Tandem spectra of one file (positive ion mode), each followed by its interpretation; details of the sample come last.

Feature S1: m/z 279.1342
136.0754 (100) "C8H10NO+"
116.0710 (23) "C5H10NO2+"
119.0487 (22) "C8H7O+"
91.0550 (22) "C7H7+"
120.0803 (19)
70.0657 (8) "C4H8N+"
137.0776 (7)
132.0656 (5)
114.0542 (4) "C5H8NO2+"
147.0433 (4) "C9H7O2+"
118.0650 (3) "C8H8N+"
110.0706 (3)
-> Level 3: C14H18N2O4 | [M+H]+ | tyrosyl-proline or isomer | NC(Cc1ccc(O)cc1)C(=O)N1CCCC1C(=O)O. (Carboxylic acids and derivatives). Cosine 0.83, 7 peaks. RT = 2.8 min

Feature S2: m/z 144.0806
144.0806 (100) "C10H10N+ precursor"
115.0544 (78) "C9H7+ (loss of CH3N)"
117.0596 (62)
91.0544 (34) "C7H7+ (loss of C3H3N)"
142.0667 (29)
116.0606 (25)
128.0499 (23) "C9H6N+ (loss of CH4)"
127.0536 (14) "C10H7+ (loss of NH3)"
103.0548 (8) "C8H7+ (loss of C2H3N)"
89.0385 (8) "C7H5+ (loss of C3H5N)"
90.0464 (7)
77.0384 (6) "C6H5+ (loss of C4H5N)"
118.0632 (6)
92.0579 (5)
126.0441 (4)
102.0470 (4)
129.0576 (4)
141.0577 (3)
132.0414 (3)
-> Composition C10H10N+; not identified further. Class: Indoles and derivatives. RT = 2.8 min

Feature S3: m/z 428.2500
173.0915 (100) "C7H13N2O3+"
129.1023 (27) "C6H13N2O+"
72.0802 (25) "C4H10N+"
116.0705 (20) "C5H10NO2+"
136.0759 (19) "C8H10NO+"
157.0964 (18) "C7H13N2O2+"
155.0797 (16) "C5H9N5O+•"
70.0655 (16) "C4H8N+"
86.0974 (16)
101.0716 (14) "C4H9N2O+"
120.0801 (14) "C8H10N+"
251.1373 (12) "C11H17N5O2+•"
128.0689 (10)
110.0708 (9) "C5H8N3+"
173.1268 (9)
159.0945 (9)
174.0983 (9) "C5H12N5O2+"
169.1326 (9)
329.1834 (8)
165.0557 (7)
217.1303 (7) "C8H17N4O3+"
127.0861 (6) "C6H11N2O+"
-> C19H34N5O6+; most likely C19H33N5O6 as [M+H]+. No structure assigned. Class: Polypeptides. RT = 3.1 min

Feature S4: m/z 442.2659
173.0919 (100) "C7H13N2O3+"
143.1184 (19) "C7H15N2O+"
86.0967 (18) "C5H12N+"
129.1024 (14) "C6H13N2O+"
157.0975 (14) "C7H13N2O2+"
177.0535 (13) "C8H7N3O2+•"
171.1121 (10) "C8H15N2O2+"
72.0805 (7) "C4H10N+"
214.1167 (7)
70.0657 (6) "C4H8N+"
174.0933 (6)
299.2061 (6)
200.1404 (4)
270.1831 (4)
116.0685 (4)
136.0760 (3)
183.1487 (3)
147.1130 (3)
229.1193 (3)
145.0278 (3)
158.0947 (3)
144.1208 (3)
-> C20H36N5O6+; most likely C20H35N5O6 as [M+H]+. No structure assigned. Class: Polypeptides. RT = 3.3 min

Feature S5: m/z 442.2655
206.1176 (100) "C12H16NO2+"
214.1184 (75) "C9H16N3O3+"
86.0963 (69) "C5H12N+"
129.1006 (59)
116.0705 (47) "C5H10NO2+"
229.1552 (39) "C11H21N2O3+"
186.1228 (36) "C8H16N3O2+"
72.0821 (33)
442.2703 (33) "C20H36N5O6+ precursor"
157.0971 (30) "C7H13N2O2+"
143.1181 (25) "C7H15N2O+"
171.1125 (23) "C8H15N2O2+"
205.1329 (21) "C12H17N2O+"
175.1069 (20) "C7H15N2O3+"
215.1230 (15)
299.2064 (15)
294.2157 (14)
207.1208 (14)
277.1931 (13)
120.0810 (13) "C8H10N+"
70.0659 (9) "C4H8N+"
313.1854 (9)
-> C20H36N5O6+; most likely C20H35N5O6 as [M+H]+. No structure assigned. Class: Polypeptides. RT = 3.5 min

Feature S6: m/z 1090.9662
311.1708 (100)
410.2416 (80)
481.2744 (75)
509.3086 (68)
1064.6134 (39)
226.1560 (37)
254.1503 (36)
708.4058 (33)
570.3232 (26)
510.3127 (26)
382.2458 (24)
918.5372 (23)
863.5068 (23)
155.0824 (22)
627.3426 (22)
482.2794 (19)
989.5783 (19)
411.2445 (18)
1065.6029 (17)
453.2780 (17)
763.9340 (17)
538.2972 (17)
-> No annotation. RT = 4.9 min

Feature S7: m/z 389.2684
335.2363 (100) "C24H31O+ (loss of 3 H2O)"
353.2465 (96) "C24H33O2+ (loss of 2 H2O)"
227.1441 (34)
133.1010 (32) "C10H13+"
197.1310 (32)
145.1012 (31) "C11H13+"
317.2275 (31) "C24H29+ (loss of H8O4)"
245.1532 (30) "C16H21O2+"
371.2562 (30)
157.1015 (30) "C12H13+"
225.1635 (27) "C17H21+"
354.2489 (27)
209.1326 (26) "C16H17+"
211.1495 (24)
183.1174 (24) "C14H15+"
199.1482 (23) "C15H19+"
159.1168 (23) "C12H15+"
119.0859 (22) "C9H11+"
143.0854 (22) "C11H11+"
253.1576 (22)
235.1481 (22)
185.1324 (22) "C14H17+"
-> Composition C24H37O4+; not identified further. Class: Steroids and steroid derivatives. RT = 5.2 min.
Structure candidates, most likely first: 3-Dehydrocholic acid, CC(CCC(=O)O)C1CCC2C3C(O)CC4CC(=O)CCC4(C)C3CC(O)C12C as [M+H-H2O]+ (0.15); 3,12-Diketocholanic acid, CC(CCC(=O)O)C1CCC2C3CCC4CC(=O)CCC4(C)C3CC(=O)C12C as [M+H]+ (0.07); CC(CCC(=O)O)C1CCC2C3C(O)CC4(O)CC(O)CCC4(C)C3CC(O)C12C as [M+H-2H2O]+ (0.05); CC(CCC(=O)O)C1CCC2C3C(O)C(O)C4CC(O)CCC4(C)C3CC(O)C12C as [M+H-2H2O]+ (0.04); 1beta-Hydroxycholic acid, CC(CCC(=O)O)C1CCC2C3C(O)CC4CC(O)CC(O)C4(C)C3CC(O)C12C as [M+H-2H2O]+ (0.04); not listed (0.65)

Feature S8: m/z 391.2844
215.1796 (100) "C16H23+"
327.2674 (75) "C23H35O+ (loss of CH2O2 + H2O)"
355.2622 (56) "C24H35O2+ (loss of 2 H2O)"
147.1167 (43) "C11H15+"
161.1321 (39) "C12H17+"
159.1166 (36) "C12H15+"
145.1026 (32)
309.2556 (31)
201.1634 (29) "C15H21+"
337.2520 (28) "C24H33O+ (loss of 3 H2O)"
149.1325 (24) "C11H17+"
133.1013 (23) "C10H13+"
261.1835 (21)
255.2088 (18)
213.1652 (18)
353.2495 (18)
187.1461 (18)
119.0853 (17) "C9H11+"
157.1015 (17) "C12H13+"
373.2740 (17) "C24H37O3+ (loss of H2O)"
199.1467 (16)
216.1827 (15)
-> Level 2: 12-Ketolithocholic acid | C24H38O4 | [M+H]+ | CC(CCC(=O)O)C1CCC2C3CCC4CC(O)CCC4(C)C3CC(=O)C12C. Belongs to Lipids and lipid-like molecules / Steroids and steroid derivatives. RT = 5.7 min

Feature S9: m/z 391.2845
355.2635 (100) "C24H35O2+ (loss of 2 H2O)"
161.1321 (87) "C12H17+"
147.1167 (79) "C11H15+"
309.2570 (79) "C23H33+ (loss of CH6O4)"
327.2671 (70) "C23H35O+ (loss of CH2O2 + H2O)"
215.1790 (66) "C16H23+"
213.1633 (59) "C16H21+"
201.1635 (54) "C15H21+"
133.1013 (53) "C10H13+"
145.1011 (53) "C11H13+"
159.1169 (52) "C12H15+"
199.1481 (51) "C15H19+"
337.2515 (48) "C24H33O+ (loss of 3 H2O)"
121.1006 (32) "C9H13+"
107.0853 (32) "C8H11+"
149.1325 (31) "C11H17+"
105.0699 (30) "C8H9+"
119.0850 (30) "C9H11+"
187.1479 (29) "C14H19+"
185.1315 (28) "C14H17+"
173.1320 (25) "C13H17+"
157.1002 (25) "C12H13+"
-> C24H38O4, seen as [M+H]+. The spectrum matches 12-Ketolithocholic acid, CC(CCC(=O)O)C1CCC2C3CCC4CC(O)CCC4(C)C3CC(=O)C12C (MSI level 2). A positional isomer or stereoisomer could give the same spectrum. Class: Steroids and steroid derivatives. RT = 5.8 min

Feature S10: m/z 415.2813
415.2802 (100) "C24H40NaO4+ precursor"
357.2780 (48) "C24H37O2+ (loss of H3NaO2)"
147.1171 (22) "C11H15+"
149.1314 (18)
413.2656 (16)
358.2791 (15)
119.0837 (14)
397.2672 (14)
187.1491 (13)
95.0483 (13) "C6H7O+"
109.1000 (12)
243.2085 (12)
261.1838 (12) "C17H25O2+"
121.1035 (11)
135.1155 (10)
413.2272 (10)
247.1682 (9) "C16H23O2+"
173.1314 (9)
339.2669 (8)
161.1321 (8) "C12H17+"
107.0858 (8) "C8H11+"
209.1581 (8)
-> Composition C24H40NaO4+; not identified further. Class: Steroids and steroid derivatives. Possibly formed in the source. RT = 5.9 min

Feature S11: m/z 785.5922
357.2789 (100) "C24H37O2+"
373.2734 (41) "C24H37O3+"
355.2636 (29) "C24H35O2+"
358.2820 (28)
391.2829 (19) "C24H39O4+"
309.2583 (17) "C23H33+"
339.2686 (17) "C24H35O+"
374.2765 (13)
356.2668 (9)
375.2859 (9)
392.2864 (7)
337.2527 (7) "C24H33O+"
310.2606 (5)
340.2735 (4)
321.2573 (4)
135.1171 (4)
221.1541 (3)
359.2845 (3)
247.1686 (3)
215.1799 (3)
338.2587 (2)
235.1705 (2)
-> Composition C48H81O8+; not identified further. Class: Steroids and steroid derivatives. RT = 5.9 min.
Structure candidates for C24H40O4 [2M+H]+, most likely first: Deoxycholic acid, CC(CCC(=O)O)C1CCC2C3CCC4CC(O)CCC4(C)C3CC(O)C12C (0.30); ChenoDeoxyCholic acid, CC(CCC(=O)O)C1CCC2C3C(O)CC4CC(O)CCC4(C)C3CCC12C (0.13); Hyodeoxycholic acid, CC(CCC(=O)O)C1CCC2C3CC(O)C4CC(O)CCC4(C)C3CCC12C (0.05); CC(CCC(=O)O)C1CCC2C3CCC4CC(O)CCC4(C)C3C(O)CC12C (0.04); 1beta,3alpha-Dihydroxy-5beta-cholan-24-oic Acid, CC(CCC(=O)O)C1CCC2C3CCC4CC(O)CC(O)C4(C)C3CCC12C (0.03); not listed (0.45)

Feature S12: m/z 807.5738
413.2664 (100) "C24H38NaO4+"
414.2700 (49)
415.2786 (19)
416.2837 (4)
431.2758 (3)
-> Composition C48H80NaO8+; not identified further. Class: Steroids and steroid derivatives. RT = 5.9 min.
Structure candidates for C24H40O4 [2M+Na]+, most likely first: ChenoDeoxyCholic acid, CC(CCC(=O)O)C1CCC2C3C(O)CC4CC(O)CCC4(C)C3CCC12C (0.12); Hyodeoxycholic acid, CC(CCC(=O)O)C1CCC2C3CC(O)C4CC(O)CCC4(C)C3CCC12C (0.09); CC(CCC(=O)O)C1CCC2C3CCC4CC(O)CCC4(C)C3C(O)CC12C (0.07); Isodeoxycholic acid, CC(CCC(=O)O)C1CCC2C3C(O)CC4CCCCC4(C)C3CC(O)C12C (0.03); not listed (0.69)

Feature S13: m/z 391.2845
309.2578 (100) "C23H33+ (loss of CH6O4)"
145.1012 (68) "C11H13+"
355.2634 (48) "C24H35O2+ (loss of 2 H2O)"
199.1483 (27) "C15H19+"
149.1326 (24) "C11H17+"
215.1794 (23) "C16H23+"
310.2610 (22)
337.2527 (22) "C24H33O+ (loss of 3 H2O)"
201.1636 (21) "C15H21+"
213.1638 (20) "C16H21+"
147.1169 (18) "C11H15+"
159.1168 (16) "C12H15+"
161.1326 (13) "C12H17+"
227.1796 (13) "C17H23+"
133.1011 (13) "C10H13+"
107.0856 (11) "C8H11+"
356.2665 (11)
319.2419 (11) "C24H31+ (loss of H8O4)"
185.1326 (10) "C14H17+"
119.0856 (9) "C9H11+"
245.1536 (9) "C16H21O2+"
187.1479 (9) "C14H19+"
-> [M+H]+, C24H38O4, CC(CCC(=O)O)C1CCC2C3CCC4CC(O)CCC4(C)C3CC(=O)C12C, 12-Ketolithocholic acid [level 2]. Belongs to Steroids and steroid derivatives. Possibly an in-source product of S11. RT = 6.0 min

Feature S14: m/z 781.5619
373.2741 (100) "C24H37O3+"
355.2635 (90) "C24H35O2+"
309.2580 (60) "C23H33+"
391.2843 (39) "C24H39O4+"
374.2771 (28)
356.2670 (24)
337.2530 (22) "C24H33O+"
310.2614 (15)
392.2882 (11)
338.2562 (6)
375.2808 (3)
319.2419 (3)
327.2686 (3)
215.1795 (3)
145.1015 (3)
357.2697 (3)
245.1536 (3)
-> Composition C48H77O8+; not identified further. Class: Steroids and steroid derivatives. RT = 6.0 min

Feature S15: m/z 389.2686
147.1169 (100) "C11H15+"
325.2523 (88) "C23H33O+ (loss of CH2O2 + H2O)"
145.1015 (51) "C11H13+"
213.1637 (32) "C16H21+"
199.1480 (32) "C15H19+"
353.2471 (30) "C24H33O2+ (loss of 2 H2O)"
307.2419 (29) "C23H31+ (loss of CH6O4)"
326.2562 (22)
159.1169 (21) "C12H15+"
211.1479 (19) "C16H19+"
335.2362 (18) "C24H31O+ (loss of 3 H2O)"
133.1009 (16) "C10H13+"
161.1324 (16) "C12H17+"
197.1328 (16) "C15H17+"
371.2579 (15) "C24H35O3+ (loss of H2O)"
157.1012 (14) "C12H13+"
105.0699 (14) "C8H9+"
119.0854 (14) "C9H11+"
107.0859 (12) "C8H11+"
148.1205 (12)
309.2575 (11) "C23H33+ (loss of CH4O4)"
185.1328 (11) "C14H17+"
-> Composition C24H37O4+; not identified further. Class: Steroids and steroid derivatives. RT = 6.1 min

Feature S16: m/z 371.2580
147.1166 (100) "C11H15+"
145.1014 (54) "C11H13+"
325.2524 (54) "C23H33O+ (loss of CH2O2)"
199.1479 (45) "C15H19+"
355.2631 (34)
213.1630 (31) "C16H21+"
161.1316 (24) "C12H17+"
197.1319 (19) "C15H17+"
159.1176 (18) "C12H15+"
133.1006 (18) "C10H13+"
307.2426 (18) "C23H31+ (loss of CH2O2 + H2O)"
119.0852 (17) "C9H11+"
105.0691 (16) "C8H9+"
185.1314 (15)
335.2384 (14)
353.2477 (14) "C24H33O2+ (loss of H2O)"
157.1013 (13) "C12H13+"
148.1197 (13)
107.0856 (13) "C8H11+"
211.1478 (13) "C16H19+"
171.1158 (12)
326.2533 (11)
-> Composition C24H35O3+; not identified further. Class: Steroids and steroid derivatives. RT = 6.1 min

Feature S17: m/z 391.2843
309.2572 (100) "C23H33+ (loss of CH6O4)"
145.1015 (88) "C11H13+"
355.2633 (75) "C24H35O2+ (loss of 2 H2O)"
147.1173 (57) "C11H15+"
325.2490 (52)
199.1476 (43) "C15H19+"
215.1802 (35) "C16H23+"
173.1324 (33) "C13H17+"
159.1172 (30) "C12H15+"
119.0854 (29) "C9H11+"
213.1652 (29)
201.1652 (29)
161.1330 (29) "C12H17+"
353.2453 (28)
133.1000 (26)
337.2509 (25)
229.1583 (24) "C16H21O+"
149.1327 (23) "C11H17+"
310.2618 (22)
107.0857 (22) "C8H11+"
227.1792 (21) "C17H23+"
197.1346 (20)
-> [M+H]+ of C24H38O4. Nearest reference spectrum 12-Ketolithocholic acid, CC(CCC(=O)O)C1CCC2C3CCC4CC(O)CCC4(C)C3CC(=O)C12C; the fit is partial, so an isomer is as likely. Compound class: Lipids and lipid-like molecules / Steroids and steroid derivatives. RT = 6.1 min

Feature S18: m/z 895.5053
169.0492 (100) "C8H9O4+"
289.0920 (66) "C12H17O8+"
229.0708 (60) "C10H13O6+"
109.0285 (60) "C6H5O2+"
127.0392 (34) "C6H7O3+"
457.3651 (15)
139.0394 (14) "C7H7O3+"
290.0979 (12)
439.3625 (10)
440.3540 (9)
170.0515 (9)
421.3476 (8) "C30H45O+"
187.0578 (6)
271.0818 (6) "C12H15O7+"
211.0579 (5)
422.3538 (5)
230.0739 (4)
263.2017 (4)
175.1478 (3)
458.3743 (3)
135.1126 (3)
205.1623 (3)
-> Composition C47H75O16+; not identified further. Class: Prenol lipids. RT = 6.4 min

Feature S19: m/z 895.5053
169.0494 (100) "C8H9O4+"
109.0284 (51) "C6H5O2+"
229.0695 (47)
289.0906 (31) "C12H17O8+"
127.0392 (29) "C6H7O3+"
439.3566 (24) "C30H47O2+"
457.3683 (19) "C30H49O3+"
187.0613 (19)
139.0387 (11) "C7H7O3+"
421.3451 (11) "C30H45O+"
440.3656 (9)
170.0520 (8)
219.1722 (8)
223.0623 (8)
422.3479 (7)
97.0292 (6) "C5H5O2+"
230.0758 (6)
381.3141 (6) "C27H41O+"
215.1760 (6)
203.1820 (5)
263.2041 (5)
290.0919 (5)
-> Composition C47H75O16+; not identified further. Class: Prenol lipids. RT = 6.4 min

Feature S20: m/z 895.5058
169.0496 (100) "C8H9O4+"
229.0705 (72) "C10H13O6+"
109.0283 (62) "C6H5O2+"
289.0918 (55) "C12H17O8+"
127.0386 (44) "C6H7O3+"
187.0599 (21) "C8H11O5+"
439.3580 (20) "C30H47O2+"
457.3691 (13) "C30H49O3+"
211.0587 (11)
170.0519 (10)
421.3465 (8) "C30H45O+"
290.0947 (7)
139.0387 (7) "C7H7O3+"
440.3561 (6)
230.0740 (6)
103.0388 (6) "C4H7O3+"
458.3669 (5)
135.1165 (5) "C10H15+"
189.1644 (4)
223.0603 (4)
110.0317 (3)
203.1798 (3)
-> Composition C47H75O16+; not identified further. Class: Prenol lipids. RT = 6.5 min

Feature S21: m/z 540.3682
166.0865 (100) "C9H12NO2+"
120.0806 (55) "C8H10N+"
339.2686 (36) "C24H35O+"
504.3458 (32) "C33H46NO3+ (loss of 2 H2O)"
321.2557 (26)
161.1326 (15) "C12H17+"
337.2520 (12)
215.1777 (11)
167.0889 (10)
297.2201 (9) "C21H29O+"
505.3515 (9)
340.2729 (8)
227.1786 (8) "C17H23+"
248.1272 (7) "C14H18NO3+"
257.1910 (7)
322.2632 (7)
199.1496 (6)
109.1027 (6)
239.1799 (6) "C18H23+"
225.1634 (6) "C17H21+"
243.1739 (6) "C17H23O+"
229.1571 (6)
-> Putatively Phe-DCA (C33H49NO5, [M+H]+): CC(CCC(=O)NC(Cc1ccccc1)C(=O)O)C1CCC2C3CCC4CC(O)CCC4(C)C3CC(O)C12C Could also be Phenylalanine conjugated chenodeoxycholic acid (CC(CCC(=O)NC(Cc1ccccc1)C(=O)O)C1CCC2C3C(O)CC4CC(O)CCC4(C)C3CCC12C). RT = 6.6 min

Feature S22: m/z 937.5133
169.0497 (100) "C8H9O4+"
109.0279 (63) "C6H5O2+"
229.0697 (34) "C10H13O6+"
127.0393 (16) "C6H7O3+"
170.0520 (15)
289.0934 (10)
157.0534 (7)
463.1400 (7) "C26H23O8+"
175.0592 (7) "C7H11O5+"
139.0413 (6)
230.0745 (5)
169.0165 (4)
-> Composition C49H77O17+; not identified further. Class: Prenol lipids. RT = 6.7 min

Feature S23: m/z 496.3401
184.0730 (100) "C5H15NO4P+"
104.1075 (29) "C5H14NO+"
124.9995 (15) "C2H6O4P+"
496.3384 (12) "C24H51NO7P+ precursor"
86.0959 (8) "C5H12N+"
478.3262 (7)
185.0752 (6)
258.1098 (5) "C8H21NO6P+"
313.2752 (3)
186.0776 (3)
166.0626 (2)
-> [M+H]+ of LPC 16:0, C24H50NO7P (rule-based lipid annotation). RT = 6.8 min

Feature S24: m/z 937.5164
169.0495 (100) "C8H9O4+"
109.0282 (54) "C6H5O2+"
331.1021 (27) "C14H19O9+"
127.0389 (11) "C6H7O3+"
211.0601 (10) "C10H11O5+"
170.0526 (9)
271.0809 (8) "C12H15O7+"
139.0394 (7) "C7H7O3+"
439.3571 (7) "C30H47O2+"
457.3677 (7) "C30H49O3+"
421.3458 (5) "C30H45O+"
110.0315 (4)
332.1057 (3)
440.3620 (2)
458.3722 (2)
-> Composition C49H77O17+; not identified further. Class: Prenol lipids. RT = 6.8 min

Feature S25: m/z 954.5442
169.0496 (100) "C8H9O4+"
109.0282 (49) "C6H5O2+"
331.1006 (33)
271.0815 (15) "C12H15O7+"
127.0408 (12)
211.0579 (9)
439.3543 (7)
170.0545 (7)
488.2389 (6) "C37H30N+"
485.1350 (4)
332.1077 (4)
139.0408 (3)
421.3466 (3)
110.0319 (3)
440.3499 (3)
457.3712 (3)
-> C49H80NO17+; most likely C49H76O17 as [M+NH4]+. No structure assigned. RT = 6.9 min

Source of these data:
Species: Acinonyx jubatus
MS platform: maXis
Treatment: diet change to new meat diet
Time: Day 9
Material: feces
Method: C18 positive ESI maXis
Health: healthy
Project: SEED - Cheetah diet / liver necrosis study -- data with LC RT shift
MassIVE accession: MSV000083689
